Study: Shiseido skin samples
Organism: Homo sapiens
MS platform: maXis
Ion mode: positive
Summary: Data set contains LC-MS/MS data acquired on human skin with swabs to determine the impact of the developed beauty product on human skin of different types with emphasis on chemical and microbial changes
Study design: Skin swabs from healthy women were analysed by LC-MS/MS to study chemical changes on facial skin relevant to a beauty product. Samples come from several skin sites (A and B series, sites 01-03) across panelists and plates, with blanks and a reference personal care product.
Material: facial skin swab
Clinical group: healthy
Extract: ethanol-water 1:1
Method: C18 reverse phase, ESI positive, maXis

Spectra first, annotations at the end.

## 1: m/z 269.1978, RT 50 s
77.0600 -> 2
117.0903 -> 55 = C6H13O2+
118.0965 -> 4
119.0706 -> 3
135.1027 -> 100 = C6H15O3+
136.1073 -> 10
185.1550 -> 2
209.0807 -> 4
## 2: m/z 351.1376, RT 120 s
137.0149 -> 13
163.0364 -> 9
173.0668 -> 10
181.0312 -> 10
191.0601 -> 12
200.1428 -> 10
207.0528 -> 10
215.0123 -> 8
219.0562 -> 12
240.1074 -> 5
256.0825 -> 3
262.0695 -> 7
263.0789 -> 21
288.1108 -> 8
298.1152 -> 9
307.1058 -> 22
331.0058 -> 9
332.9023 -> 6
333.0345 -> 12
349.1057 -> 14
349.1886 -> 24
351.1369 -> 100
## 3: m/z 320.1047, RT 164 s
86.0973 -> 29 = C5H12N+
95.0852 -> 29 = C7H11+
98.9710 -> 35 = C4FS+
116.0687 -> 29
156.0978 -> 31
159.0904 -> 43 = C10H11N2+
163.0650 -> 25 = C9H8FN2+
167.0716 -> 25
170.0716 -> 29 = C10H8N3+
182.0712 -> 24 = C11H8N3+
188.0781 -> 35
207.0178 -> 24
207.0601 -> 44 = C15H8F+
209.0817 -> 34 = C12H14FS+
212.9138 -> 29
214.9231 -> 27
238.9960 -> 37
249.1088 -> 70
251.1722 -> 41
279.0903 -> 27
301.1599 -> 30
320.1028 -> 100 = precursor
## 4: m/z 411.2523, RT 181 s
95.0863 -> 4
254.1394 -> 100 = C13H20NO4+
255.1419 -> 13
411.2513 -> 33 = precursor
## 5: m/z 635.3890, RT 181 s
87.0439 -> 4 = C4H7O2+
89.0611 -> 7 = C4H9O2+
131.0710 -> 2 = C6H11O3+
133.0861 -> 44 = C6H13O3+
177.1135 -> 32 = C8H17O4+
193.1032 -> 2 = C15H13+
219.1238 -> 3 = C10H19O5+
221.1390 -> 10 = C10H21O5+
239.1533 -> 4
265.1653 -> 4 = C12H25O6+
283.1693 -> 3 = C19H23O2+
309.1932 -> 2 = C14H29O7+
327.2056 -> 4 = C14H31O8+
353.2176 -> 3 = C16H33O8+
371.2336 -> 4
397.2435 -> 7 = C18H37O9+
441.2666 -> 2 = C20H41O10+
459.2729 -> 4
485.2985 -> 3 = C22H45O11+
503.2989 -> 2
591.3539 -> 6 = C26H55O14+ loss of C2H4O
635.3853 -> 100 = precursor
## 6: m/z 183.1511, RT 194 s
100.0763 -> 11 = C5H10NO+ loss of C5H9N
156.1388 -> 100 = C9H18NO+ loss of HCN
157.1438 -> 15
159.9704 -> 5
183.1495 -> 72 = precursor
## 7: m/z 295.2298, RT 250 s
93.0675 -> 8
113.0951 -> 6 = C7H13O+
125.0983 -> 10
137.0972 -> 7 = C9H13O+
147.1194 -> 9
151.1104 -> 20 = C10H15O+
153.0931 -> 8 = C9H13O2+
159.1213 -> 7
161.1333 -> 23 = C12H17+
163.1144 -> 8
165.1241 -> 10
179.1480 -> 18
185.1467 -> 11
189.1147 -> 18
207.1317 -> 6
222.1600 -> 8
235.1407 -> 6
245.1015 -> 8
246.9034 -> 8
259.2061 -> 10 = C18H27O+ loss of 2 H2O
277.2167 -> 100 = C18H29O2+ loss of H2O
293.1403 -> 9
## 8: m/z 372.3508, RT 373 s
101.0606 -> 3
129.0549 -> 3
177.1109 -> 2
215.1084 -> 2
240.2359 -> 2
254.2542 -> 4
268.2598 -> 5
283.2632 -> 100 = C18H35O2+ loss of C4H11NO
284.2690 -> 14
310.3141 -> 8 = C20H40NO+ loss of C2H6O2
331.1621 -> 2
335.1035 -> 3
340.8990 -> 2
354.8802 -> 2
355.2825 -> 2
357.2602 -> 2
370.3233 -> 2
372.3485 -> 62 = precursor
## 9: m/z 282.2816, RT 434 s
83.0851 -> 2 = C6H11+
93.0700 -> 2 = C7H9+
97.1011 -> 7 = C7H13+
100.0782 -> 3
107.0862 -> 2 = C8H11+
109.1022 -> 3 = C8H13+
111.1177 -> 2 = C8H15+
121.1062 -> 4
123.1161 -> 4 = C9H15+
125.0975 -> 2 = C8H13O+
149.1350 -> 2
151.1456 -> 4
155.1373 -> 2
165.1628 -> 2 = C12H21+
191.1751 -> 2
198.2190 -> 2
209.1939 -> 2
247.2424 -> 6 = C18H31+ loss of H2O + NH3
248.2425 -> 2
251.2674 -> 2
265.2534 -> 18 = C18H33O+ loss of NH3
282.2800 -> 100 = precursor
## 10: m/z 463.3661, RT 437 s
101.0615 -> 4
133.0880 -> 3
145.0855 -> 4
239.2427 -> 2
283.2226 -> 2
283.2633 -> 100 = C18H35O2+
284.2671 -> 18
285.2657 -> 5
313.2774 -> 3
357.2970 -> 16 = C21H41O4+
401.3253 -> 11 = C23H45O5+ loss of C2H6O2
445.3520 -> 5 = C25H49O6+ loss of H2O
## 11: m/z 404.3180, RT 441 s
93.0714 -> 7 = C7H9+
95.0853 -> 5 = C7H11+
121.1027 -> 10 = C9H13+
122.8613 -> 3
125.0945 -> 3 = C8H13O+
150.1281 -> 4 = C10H16N+
156.1033 -> 6 = C8H14NO2+
171.1445 -> 3
172.1330 -> 4 = C9H18NO2+
196.1341 -> 15 = C11H18NO2+
245.0373 -> 4
248.1648 -> 4 = C15H22NO2+
250.1755 -> 6
266.1855 -> 4
268.1958 -> 3
287.1477 -> 3
330.2295 -> 3
336.2562 -> 9 = C20H34NO3+ loss of C5H8
337.2581 -> 4
358.2962 -> 3
386.3049 -> 4 = C25H40NO2+ loss of H2O
404.3164 -> 100 = precursor
## 12: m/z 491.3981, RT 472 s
89.0624 -> 2
311.2939 -> 100 = C20H39O2+
312.2997 -> 24
313.2985 -> 2
385.3295 -> 10 = C23H45O4+
386.3359 -> 4
429.3632 -> 5
491.3958 -> 5 = precursor

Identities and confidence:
1 (269.1978): Ion formula C12H29O6+; adduct and structure open.
2 (351.1376): No annotation.
3 (320.1047): Level 4: C16H15F2N3S | [M+H]+.
4 (411.2523): Likely formula C21H34N2O6 ([M+H]+, ion C21H35N2O6+). Class: Carboxylic acids and derivatives.
Possible structures for C21H34N2O6 [M+H]+ (probability): O=C(CCCC(=O)NCC1CCC(C(=O)O)CC1)NCC1CCC(C(=O)O)CC1 (in silico): 0.15; not listed: 0.85
5 (635.3890): Ion formula C28H59O15+; adduct and structure open. Class: Organooxygen compounds.
6 (183.1511): Likely formula C10H18N2O ([M+H]+, ion C10H19N2O+).
7 (295.2298): Ion formula C18H31O3+; adduct and structure open. Class: Fatty Acyls.
8 (372.3508): Ion formula C22H46NO3+; adduct and structure open.
9 (282.2816): Ion formula C18H36NO+; adduct and structure open.
10 (463.3661): Likely formula C25H50O7 ([M+H]+, ion C25H51O7+). Class: Glycerolipids.
Possible structures for C25H50O7 [M+H]+ (probability): CCCCCCCCCCCCCCCC(=O)OCCOCC(O)COCCOCCO (in silico): 0.14; CCCCCCCCCCCCCCCC(=O)OCCOCC(COCCO)OCCO (in silico): 0.06; not listed: 0.80
11 (404.3180): The ion is best explained as C25H42NO3+.
12 (491.3981): Likely formula C27H54O7 ([M+H]+, ion C27H55O7+). Class: Glycerolipids.
Possible structures for C27H54O7 [M+H]+ (probability): 2-[2,3-bis(2-hydroxyethoxy)propoxy]ethyl octadecanoate, CCCCCCCCCCCCCCCCCC(=O)OCCOCC(COCCO)OCCO: 0.30; CCCCCCCCCCCCCCCCCC(=O)OCCOCC(O)COCCOCCO (in silico): 0.08; not listed: 0.62
